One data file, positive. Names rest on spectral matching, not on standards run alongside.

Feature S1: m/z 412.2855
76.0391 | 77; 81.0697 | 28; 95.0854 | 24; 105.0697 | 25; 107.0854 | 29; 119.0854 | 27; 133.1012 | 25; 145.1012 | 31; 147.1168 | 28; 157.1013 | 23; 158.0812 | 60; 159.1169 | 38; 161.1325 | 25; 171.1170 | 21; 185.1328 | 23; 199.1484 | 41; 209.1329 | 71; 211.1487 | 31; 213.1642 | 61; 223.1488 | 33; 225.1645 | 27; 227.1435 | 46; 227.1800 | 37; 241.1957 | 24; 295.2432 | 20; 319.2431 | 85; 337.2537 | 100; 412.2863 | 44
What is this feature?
The ion is C26H38NO3+. Class: Steroids and steroid derivatives. Confidence 0.99. Retention time: 6.1 min.

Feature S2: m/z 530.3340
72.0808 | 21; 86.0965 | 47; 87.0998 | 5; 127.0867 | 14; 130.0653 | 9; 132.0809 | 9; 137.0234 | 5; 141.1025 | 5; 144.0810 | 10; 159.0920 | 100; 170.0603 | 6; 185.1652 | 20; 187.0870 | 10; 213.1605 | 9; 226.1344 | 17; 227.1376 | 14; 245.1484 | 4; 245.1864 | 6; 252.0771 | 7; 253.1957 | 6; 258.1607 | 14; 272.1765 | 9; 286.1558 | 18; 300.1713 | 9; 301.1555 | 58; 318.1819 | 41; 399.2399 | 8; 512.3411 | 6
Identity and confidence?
Ion C28H44N5O5+, likely [M+H]+ of C28H43N5O5; structure open. Class: Polypeptides. Confidence 0.96. Retention time: 6.1 min.

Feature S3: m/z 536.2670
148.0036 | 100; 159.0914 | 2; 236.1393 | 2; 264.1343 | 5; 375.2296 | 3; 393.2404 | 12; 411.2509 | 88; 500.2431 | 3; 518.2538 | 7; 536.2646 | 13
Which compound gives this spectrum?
[M+Na]+ of C26H43NO7S; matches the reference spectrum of CC(CCC(=O)NCCS(=O)(=O)O)C1CCC2C3C(O)CC4CC(=O)CCC4(C)C3CC(O)C12C. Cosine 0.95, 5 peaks. Retention time: 6.0 min.

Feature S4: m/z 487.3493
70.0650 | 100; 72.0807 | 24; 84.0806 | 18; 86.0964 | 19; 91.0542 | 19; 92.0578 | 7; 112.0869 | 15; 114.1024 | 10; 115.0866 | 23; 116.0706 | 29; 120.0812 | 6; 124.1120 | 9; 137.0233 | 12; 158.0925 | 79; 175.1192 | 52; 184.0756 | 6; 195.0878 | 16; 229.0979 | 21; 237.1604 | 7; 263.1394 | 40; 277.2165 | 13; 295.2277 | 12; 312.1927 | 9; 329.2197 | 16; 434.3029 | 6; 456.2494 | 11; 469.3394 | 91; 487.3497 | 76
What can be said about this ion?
Ion C24H47N4O6+, likely [M+H]+ of C24H46N4O6; structure open. Class: Carboxylic acids and derivatives. Confidence 0.99. Retention time: 6.0 min.

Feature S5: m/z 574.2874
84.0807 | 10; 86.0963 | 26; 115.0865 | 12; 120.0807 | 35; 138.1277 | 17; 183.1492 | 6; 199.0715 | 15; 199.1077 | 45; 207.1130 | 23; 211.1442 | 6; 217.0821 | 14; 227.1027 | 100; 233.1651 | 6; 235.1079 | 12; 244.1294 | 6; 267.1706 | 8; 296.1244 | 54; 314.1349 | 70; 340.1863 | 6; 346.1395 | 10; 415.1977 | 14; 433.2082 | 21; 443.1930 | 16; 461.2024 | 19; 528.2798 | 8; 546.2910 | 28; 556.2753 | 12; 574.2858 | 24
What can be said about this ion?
Ion C28H40N5O8+, likely [M+H]+ of C28H39N5O8; structure open. Class: Carboxylic acids and derivatives. Confidence 0.99. Retention time: 6.1 min.
Chance of each structure for C28H39N5O8 [M+H]+: CCC(C)C1NC(=O)C(Cc2ccccc2)NC(=O)C(CO)NC(=O)C(CCC(=O)O)NC(=O)C2CCCN2C1=O (in silico) (0.09) | CC(C)CC1NC(=O)C(Cc2ccccc2)NC(=O)C(CO)NC(=O)C(CCC(=O)O)NC(=O)C2CCCN2C1=O (in silico) (0.03) | none of these (0.88)

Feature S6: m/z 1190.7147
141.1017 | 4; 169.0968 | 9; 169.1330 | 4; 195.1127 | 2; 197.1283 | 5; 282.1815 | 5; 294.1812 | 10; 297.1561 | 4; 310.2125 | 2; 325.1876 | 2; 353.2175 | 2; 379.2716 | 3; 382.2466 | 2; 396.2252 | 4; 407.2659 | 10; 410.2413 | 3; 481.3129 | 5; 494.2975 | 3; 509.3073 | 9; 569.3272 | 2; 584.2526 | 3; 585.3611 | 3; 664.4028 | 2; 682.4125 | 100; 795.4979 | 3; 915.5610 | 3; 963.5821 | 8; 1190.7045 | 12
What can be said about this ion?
Unknown. Retention time: 6.2 min.

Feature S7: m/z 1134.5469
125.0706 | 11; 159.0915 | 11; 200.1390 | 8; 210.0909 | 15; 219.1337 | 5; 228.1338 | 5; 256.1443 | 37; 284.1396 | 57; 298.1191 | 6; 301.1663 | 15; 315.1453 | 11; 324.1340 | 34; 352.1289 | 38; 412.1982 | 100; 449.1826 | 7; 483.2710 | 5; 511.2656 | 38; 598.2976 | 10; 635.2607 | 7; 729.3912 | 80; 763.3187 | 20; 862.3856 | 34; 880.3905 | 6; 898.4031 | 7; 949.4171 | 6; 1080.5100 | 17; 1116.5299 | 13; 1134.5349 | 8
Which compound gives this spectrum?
Unknown. Retention time: 6.2 min.

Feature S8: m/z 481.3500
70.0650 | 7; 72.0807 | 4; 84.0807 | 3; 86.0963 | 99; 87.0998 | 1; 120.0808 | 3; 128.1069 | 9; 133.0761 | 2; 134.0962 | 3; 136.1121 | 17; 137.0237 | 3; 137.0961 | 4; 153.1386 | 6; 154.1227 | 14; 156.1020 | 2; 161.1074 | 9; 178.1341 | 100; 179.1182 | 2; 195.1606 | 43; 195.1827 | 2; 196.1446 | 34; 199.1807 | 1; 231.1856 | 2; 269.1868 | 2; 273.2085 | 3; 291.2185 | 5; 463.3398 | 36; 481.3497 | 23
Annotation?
Ion C24H45N6O4+, likely [M+H]+ of C24H44N6O4; structure open. Class: Carboxylic acids and derivatives. Confidence 0.84. Retention time: 6.0 min.

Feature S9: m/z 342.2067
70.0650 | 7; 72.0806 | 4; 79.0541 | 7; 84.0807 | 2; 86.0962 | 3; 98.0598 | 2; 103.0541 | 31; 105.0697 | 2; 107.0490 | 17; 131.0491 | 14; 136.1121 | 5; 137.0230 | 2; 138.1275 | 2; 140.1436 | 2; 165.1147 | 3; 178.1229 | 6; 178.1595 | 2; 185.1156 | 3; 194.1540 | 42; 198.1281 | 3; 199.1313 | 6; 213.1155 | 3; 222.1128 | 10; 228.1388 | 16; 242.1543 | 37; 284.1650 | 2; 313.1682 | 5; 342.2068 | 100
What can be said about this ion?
The ion is C21H28NO3+. Confidence 0.99. Retention time: 6.0 min.

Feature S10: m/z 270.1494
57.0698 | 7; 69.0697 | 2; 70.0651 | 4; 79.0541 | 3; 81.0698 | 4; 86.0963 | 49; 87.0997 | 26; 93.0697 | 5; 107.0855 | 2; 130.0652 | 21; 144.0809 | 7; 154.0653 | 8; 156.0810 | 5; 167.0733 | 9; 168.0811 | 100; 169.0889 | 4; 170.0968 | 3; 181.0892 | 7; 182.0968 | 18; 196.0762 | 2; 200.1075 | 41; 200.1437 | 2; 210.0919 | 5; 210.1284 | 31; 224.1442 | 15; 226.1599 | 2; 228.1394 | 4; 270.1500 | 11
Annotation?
The ion is C17H20NO2+. Confidence 0.99. Retention time: 6.0 min.

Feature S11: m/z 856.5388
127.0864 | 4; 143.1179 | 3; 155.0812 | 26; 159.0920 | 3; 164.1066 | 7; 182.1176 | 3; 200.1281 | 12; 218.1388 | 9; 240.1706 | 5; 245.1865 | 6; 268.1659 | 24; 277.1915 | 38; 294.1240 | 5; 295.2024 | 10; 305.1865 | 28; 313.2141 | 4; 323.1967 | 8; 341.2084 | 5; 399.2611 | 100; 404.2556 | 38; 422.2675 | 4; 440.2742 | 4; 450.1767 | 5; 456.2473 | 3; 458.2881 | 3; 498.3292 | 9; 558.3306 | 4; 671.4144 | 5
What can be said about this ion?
No annotation. Retention time: 5.9 min.

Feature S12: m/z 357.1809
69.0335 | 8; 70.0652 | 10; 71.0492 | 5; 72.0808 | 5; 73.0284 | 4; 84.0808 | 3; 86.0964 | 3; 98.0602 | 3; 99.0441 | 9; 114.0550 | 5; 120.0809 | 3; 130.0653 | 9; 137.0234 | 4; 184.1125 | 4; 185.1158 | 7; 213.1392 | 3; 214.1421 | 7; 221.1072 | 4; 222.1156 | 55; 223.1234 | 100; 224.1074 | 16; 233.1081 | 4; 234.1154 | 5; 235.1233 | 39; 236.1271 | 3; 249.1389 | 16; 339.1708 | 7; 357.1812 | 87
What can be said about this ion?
Ion C20H25N2O4+, likely [M+H]+ of C20H24N2O4; structure open. Confidence 0.83. Retention time: 6.1 min.

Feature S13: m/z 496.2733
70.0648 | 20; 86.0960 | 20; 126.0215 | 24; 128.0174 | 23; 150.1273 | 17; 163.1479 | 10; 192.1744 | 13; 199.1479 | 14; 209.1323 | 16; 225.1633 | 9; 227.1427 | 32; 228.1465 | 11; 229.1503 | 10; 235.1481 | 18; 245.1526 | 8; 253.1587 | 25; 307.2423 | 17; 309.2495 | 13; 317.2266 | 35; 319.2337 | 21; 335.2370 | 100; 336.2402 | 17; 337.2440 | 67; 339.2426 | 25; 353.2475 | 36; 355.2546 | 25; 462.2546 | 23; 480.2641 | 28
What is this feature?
The ion is C26H42NO6S+. Class: Steroids and steroid derivatives. Confidence 0.99. Retention time: 6.1 min.

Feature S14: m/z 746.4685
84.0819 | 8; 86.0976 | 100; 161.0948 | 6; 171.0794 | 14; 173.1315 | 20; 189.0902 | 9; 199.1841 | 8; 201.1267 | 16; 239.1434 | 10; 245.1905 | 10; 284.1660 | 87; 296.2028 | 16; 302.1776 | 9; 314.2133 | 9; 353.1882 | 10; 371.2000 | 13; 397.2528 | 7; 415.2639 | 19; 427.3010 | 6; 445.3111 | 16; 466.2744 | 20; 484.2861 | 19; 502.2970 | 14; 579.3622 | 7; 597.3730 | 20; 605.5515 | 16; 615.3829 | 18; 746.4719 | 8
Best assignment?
Unknown. Retention time: 6.1 min.

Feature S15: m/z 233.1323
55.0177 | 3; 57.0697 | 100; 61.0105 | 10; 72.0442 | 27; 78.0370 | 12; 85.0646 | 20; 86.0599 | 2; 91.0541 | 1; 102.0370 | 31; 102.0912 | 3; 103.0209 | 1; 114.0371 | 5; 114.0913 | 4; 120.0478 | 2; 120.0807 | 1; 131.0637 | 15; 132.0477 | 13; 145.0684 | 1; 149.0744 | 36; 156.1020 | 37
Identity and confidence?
Ion C10H21N2O2S+, likely [M+H]+ of C10H20N2O2S; structure open. Class: Carboxylic acids and derivatives. Confidence 0.98. Retention time: 6.1 min.
Chance of each structure for C10H20N2O2S [M+H]+: CCC(C)C(=O)NCCC(=O)NCCS (in silico) (0.15) | none of these (0.85)

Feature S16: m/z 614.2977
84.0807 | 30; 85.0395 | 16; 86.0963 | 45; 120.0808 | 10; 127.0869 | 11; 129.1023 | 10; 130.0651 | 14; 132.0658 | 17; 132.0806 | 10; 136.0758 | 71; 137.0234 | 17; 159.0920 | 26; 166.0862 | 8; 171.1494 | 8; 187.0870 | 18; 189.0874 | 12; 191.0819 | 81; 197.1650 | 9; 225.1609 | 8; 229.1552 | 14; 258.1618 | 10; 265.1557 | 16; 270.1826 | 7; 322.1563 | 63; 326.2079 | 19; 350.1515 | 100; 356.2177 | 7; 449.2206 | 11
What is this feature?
Ion C34H40N5O6+, likely [M+H]+ of C34H39N5O6; structure open. Class: Polypeptides. Confidence 0.99. Retention time: 6.0 min.
Chance of each structure for C34H39N5O6 [M+H]+: CC(C)C(NC(=O)C(Cc1c[nH]c2ccccc12)NC(=O)C(N)Cc1ccc(O)cc1)C(=O)NC(Cc1ccccc1)C(=O)O (in silico) (0.19) | CC(C)C(NC(=O)C(Cc1ccc(O)cc1)NC(=O)C(N)Cc1c[nH]c2ccccc12)C(=O)NC(Cc1ccccc1)C(=O)O (in silico) (0.03) | none of these (0.78)

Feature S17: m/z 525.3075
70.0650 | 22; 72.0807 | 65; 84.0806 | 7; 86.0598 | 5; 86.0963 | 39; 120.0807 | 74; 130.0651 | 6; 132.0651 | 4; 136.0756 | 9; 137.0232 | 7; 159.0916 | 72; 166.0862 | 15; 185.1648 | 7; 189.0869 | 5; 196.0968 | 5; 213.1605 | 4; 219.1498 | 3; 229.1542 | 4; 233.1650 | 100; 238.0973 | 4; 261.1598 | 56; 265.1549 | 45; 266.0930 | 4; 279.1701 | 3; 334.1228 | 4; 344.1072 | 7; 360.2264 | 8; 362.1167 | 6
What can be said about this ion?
Ion C29H41N4O5+, likely [M+H]+ of C29H40N4O5; structure open. Confidence 0.94. Retention time: 6.1 min.

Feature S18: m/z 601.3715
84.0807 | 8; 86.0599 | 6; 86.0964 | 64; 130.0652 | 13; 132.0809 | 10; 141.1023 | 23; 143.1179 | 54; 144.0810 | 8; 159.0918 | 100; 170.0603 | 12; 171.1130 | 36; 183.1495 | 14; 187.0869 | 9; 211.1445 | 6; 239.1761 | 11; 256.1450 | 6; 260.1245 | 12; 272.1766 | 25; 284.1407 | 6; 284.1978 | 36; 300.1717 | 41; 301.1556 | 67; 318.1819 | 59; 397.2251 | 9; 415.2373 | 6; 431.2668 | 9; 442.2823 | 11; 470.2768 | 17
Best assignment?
Ion C31H49N6O6+, likely [M+H]+ of C31H48N6O6; structure open. Class: Polypeptides. Confidence 0.99. Retention time: 6.2 min.

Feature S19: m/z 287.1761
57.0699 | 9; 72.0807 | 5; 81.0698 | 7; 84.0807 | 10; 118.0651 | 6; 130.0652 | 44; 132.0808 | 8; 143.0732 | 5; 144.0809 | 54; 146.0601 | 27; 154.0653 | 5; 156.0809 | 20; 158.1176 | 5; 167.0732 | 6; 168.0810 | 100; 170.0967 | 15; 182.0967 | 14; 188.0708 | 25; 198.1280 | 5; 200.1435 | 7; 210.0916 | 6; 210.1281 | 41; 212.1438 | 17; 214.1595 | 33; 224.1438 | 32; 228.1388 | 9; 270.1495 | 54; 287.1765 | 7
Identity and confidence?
The ion is C17H23N2O2+. Confidence 1.00. Retention time: 6.0 min.

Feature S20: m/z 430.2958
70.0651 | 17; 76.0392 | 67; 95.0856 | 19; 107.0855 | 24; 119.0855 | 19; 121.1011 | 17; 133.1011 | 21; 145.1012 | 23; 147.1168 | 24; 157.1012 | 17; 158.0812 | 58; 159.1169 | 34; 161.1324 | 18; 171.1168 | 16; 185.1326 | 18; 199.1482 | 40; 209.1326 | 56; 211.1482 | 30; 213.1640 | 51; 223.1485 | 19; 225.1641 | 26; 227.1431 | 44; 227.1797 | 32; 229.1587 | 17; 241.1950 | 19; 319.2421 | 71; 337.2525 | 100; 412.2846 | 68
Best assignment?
glycocholic acid, C26H43NO6, [M+H-2H2O]+, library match (level 2). SMILES CC(CCC(=O)NCC(=O)O)C1CCC2C3C(O)CC4CC(O)CCC4(C)C3CC(O)C12C. Belongs to Lipids and lipid-like molecules > Steroids and steroid derivatives. Retention time: 6.1 min.

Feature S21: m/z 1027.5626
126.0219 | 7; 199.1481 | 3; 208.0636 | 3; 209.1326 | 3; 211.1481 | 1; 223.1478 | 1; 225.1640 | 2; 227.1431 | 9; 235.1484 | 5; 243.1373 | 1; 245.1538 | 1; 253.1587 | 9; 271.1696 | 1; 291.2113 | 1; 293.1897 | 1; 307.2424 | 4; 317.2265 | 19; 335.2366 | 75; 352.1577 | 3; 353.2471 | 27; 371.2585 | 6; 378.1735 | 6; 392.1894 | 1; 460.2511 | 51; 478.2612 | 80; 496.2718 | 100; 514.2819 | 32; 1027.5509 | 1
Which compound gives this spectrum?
The ion is C52H87N2O14S2+. Class: Steroids and steroid derivatives. Confidence 0.97. Retention time: 6.1 min.

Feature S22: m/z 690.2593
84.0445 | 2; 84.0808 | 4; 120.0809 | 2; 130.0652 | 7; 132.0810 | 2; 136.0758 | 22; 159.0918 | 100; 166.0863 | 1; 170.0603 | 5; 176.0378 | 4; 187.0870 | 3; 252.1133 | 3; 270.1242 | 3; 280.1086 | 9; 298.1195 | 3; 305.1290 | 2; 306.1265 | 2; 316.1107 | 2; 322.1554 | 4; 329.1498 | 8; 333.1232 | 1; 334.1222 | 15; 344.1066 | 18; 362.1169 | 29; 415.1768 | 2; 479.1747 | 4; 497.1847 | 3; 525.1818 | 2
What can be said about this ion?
Ion C35H40N5O8S+, likely [M+H]+ of C35H39N5O8S; structure open. Class: Polypeptides. Confidence 0.98. Retention time: 6.1 min.
Chance of each structure for C35H39N5O8S [M+H]+: CS(=O)CCC(NC=O)C(=O)NC(Cc1c[nH]c2ccccc12)C(=O)NC(Cc1ccc(O)cc1)C(=O)NC(Cc1ccccc1)C(=O)O (in silico) (0.15) | none of these (0.85)

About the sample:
Sample origin: Burkholderia
Mass spectrometer: Orbitrap ID-X
Preparation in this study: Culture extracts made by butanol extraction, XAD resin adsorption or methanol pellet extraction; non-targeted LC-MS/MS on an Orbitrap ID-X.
Sample: method: Orbitrap ID-X LC-MS/MS; extract: butanol; medium: 2S4G
Title: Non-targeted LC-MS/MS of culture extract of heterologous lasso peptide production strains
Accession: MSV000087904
